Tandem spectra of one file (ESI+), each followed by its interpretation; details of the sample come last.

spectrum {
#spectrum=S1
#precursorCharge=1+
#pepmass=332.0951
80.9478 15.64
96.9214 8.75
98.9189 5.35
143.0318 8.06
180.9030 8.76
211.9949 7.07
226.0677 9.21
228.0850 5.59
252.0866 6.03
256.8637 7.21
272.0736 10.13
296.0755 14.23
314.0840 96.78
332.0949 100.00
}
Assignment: Ion C11H19NNaO9+, likely [M+Na]+ of C11H19NO9; structure open. Class: Organooxygen compounds. Elutes at 0.7 min.
Candidates for C11H19NO9 [M+Na]+, with the chance of each: N-acetylneuraminate, CC(=O)NC1C(O)CC(O)(C(=O)O)OC1C(O)C(O)CO, p=12%; CC(=O)N(O)C1C(O)CC(O)(C(=O)O)OC1CC(O)CO, p=3%; none of these, p=85%
Fragment ions: 332.0949 = C11H19NNaO9+ (precursor); 314.0840 = C11H17NNaO8+; 272.0736 = C9H15NNaO7+; 228.0850 = C8H15NNaO5+; 226.0677 = C8H13NNaO5+; 143.0318 = C4H8NaO4+

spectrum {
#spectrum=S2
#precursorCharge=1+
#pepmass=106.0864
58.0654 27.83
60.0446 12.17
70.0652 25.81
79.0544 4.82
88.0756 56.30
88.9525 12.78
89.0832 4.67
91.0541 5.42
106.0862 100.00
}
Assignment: Ion C4H12NO2+, likely [M+H]+ of C4H11NO2; structure open. Elutes at 0.7 min.
Fragment ions: 106.0862 = C4H12NO2+ (precursor); 88.0756 = C4H10NO+; 70.0652 = C4H8N+; 60.0446 = C2H6NO+; 58.0654 = C3H8N+

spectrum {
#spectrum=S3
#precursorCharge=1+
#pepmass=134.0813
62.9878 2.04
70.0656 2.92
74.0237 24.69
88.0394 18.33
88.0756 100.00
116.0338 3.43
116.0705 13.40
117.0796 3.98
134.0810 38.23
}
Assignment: Ion C5H12NO3+, likely [M+H]+ of C5H11NO3; structure open. Class: Carboxylic acids and derivatives. Elutes at 0.6 min.
Candidates for C5H11NO3 [M+H]+, with the chance of each: 2-amino-4-hydroxypentanoic acid, CC(O)CC(N)C(=O)O, p=14%; CCC(O)C(N)C(=O)O, p=4%; 2-Amino-4-hydroxy-3-methylbutanoic acid, CC(CO)C(N)C(=O)O, p=4%; NC(CCCO)C(=O)O, p=4%; none of these, p=74%
Fragment ions: 134.0810 = C5H12NO3+ (precursor); 116.0705 = C5H10NO2+; 88.0756 = C4H10NO+; 88.0394 = C3H6NO2+; 74.0237 = C2H4NO2+

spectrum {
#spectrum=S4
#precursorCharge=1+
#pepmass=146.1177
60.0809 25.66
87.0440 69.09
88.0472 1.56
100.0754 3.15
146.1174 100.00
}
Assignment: The ion is C7H16NO2+. Elutes at 0.7 min.
Fragment ions: 146.1174 = C7H16NO2+ (precursor); 100.0754 = C5H10NO+; 87.0440 = C4H7O2+; 60.0809 = C3H10N+

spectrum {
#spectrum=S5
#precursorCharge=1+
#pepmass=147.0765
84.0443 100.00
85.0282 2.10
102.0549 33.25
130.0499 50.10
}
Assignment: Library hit: Glutamine; C5H10N2O3; [M+H]+; N=C(O)CCC(N)C(=O)O. Compound class: Carboxylic acids and derivatives. Elutes at 0.6 min.
Fragment ions: 130.0499 = C5H8NO3+; 102.0549 = C4H8NO2+; 85.0282 = C4H5O2+; 84.0443 = C4H6NO+

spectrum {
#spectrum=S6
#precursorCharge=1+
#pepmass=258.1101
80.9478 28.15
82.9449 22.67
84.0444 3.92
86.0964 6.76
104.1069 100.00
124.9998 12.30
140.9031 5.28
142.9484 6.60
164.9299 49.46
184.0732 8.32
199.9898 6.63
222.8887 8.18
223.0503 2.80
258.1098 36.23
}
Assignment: The ion is C8H21NO6P+. Class: Glycerophospholipids. Elutes at 0.7 min.
Fragment ions: 258.1098 = C8H21NO6P+ (precursor); 184.0732 = C5H15NO4P+; 124.9998 = C2H6O4P+; 104.1069 = C5H14NO+; 86.0964 = C5H12N+

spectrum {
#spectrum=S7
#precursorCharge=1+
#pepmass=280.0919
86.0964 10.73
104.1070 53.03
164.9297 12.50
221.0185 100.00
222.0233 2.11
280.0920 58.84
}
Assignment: Glycero-3-phosphocholine, C[N+](C)(C)CCOP(=O)([O-])OCC(O)CO; C8H20NO6P, [M+Na]+. No standard was run. Class: Glycerophospholipids. Elutes at 0.6 min.
Candidates for C8H20NO6P [M+Na]+, with the chance of each: Glycero-3-phosphocholine, C[N+](C)(C)CCOP(=O)([O-])OCC(O)CO, p=97%; none of these, p=3%
Fragment ions: 280.0920 = C8H20NNaO6P+ (precursor); 221.0185 = C5H11NaO6P+ from *CCOP(=O)([O-])OCC(O)CO; 104.1070 = C5H14NO+ choline; 86.0964 = C5H12N+

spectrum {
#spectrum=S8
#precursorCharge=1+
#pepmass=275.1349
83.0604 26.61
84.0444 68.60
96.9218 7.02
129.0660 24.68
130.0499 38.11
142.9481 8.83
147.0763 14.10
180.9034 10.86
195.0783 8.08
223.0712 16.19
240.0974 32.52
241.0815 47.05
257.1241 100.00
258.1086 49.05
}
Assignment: Ion C10H19N4O5+, likely [M+H]+ of C10H18N4O5; structure open. Class: Carboxylic acids and derivatives. Elutes at 0.6 min.
Candidates for C10H18N4O5 [M+H]+, with the chance of each: H-Gln-Gln-OH, NC(=O)CCC(N)C(=O)NC(CCC(N)=O)C(=O)O, p=17%; Glutaminyl-Gamma-glutamate, NC(=O)CCC(N)C(=O)NC(=O)CCC(N)C(=O)O, p=3%; none of these, p=80%
Fragment ions: 258.1086 = C10H16N3O5+; 257.1241 = C10H17N4O4+; 240.0974 = C10H14N3O4+; 147.0763 = C5H11N2O3+; 130.0499 = C5H8NO3+; 129.0660 = C5H9N2O2+; 84.0444 = C4H6NO+; 83.0604 = C4H7N2+

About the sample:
Organism: Mus musculus
Mass spectrometer: Q Exactive HF
Material: pancreatic islets
Data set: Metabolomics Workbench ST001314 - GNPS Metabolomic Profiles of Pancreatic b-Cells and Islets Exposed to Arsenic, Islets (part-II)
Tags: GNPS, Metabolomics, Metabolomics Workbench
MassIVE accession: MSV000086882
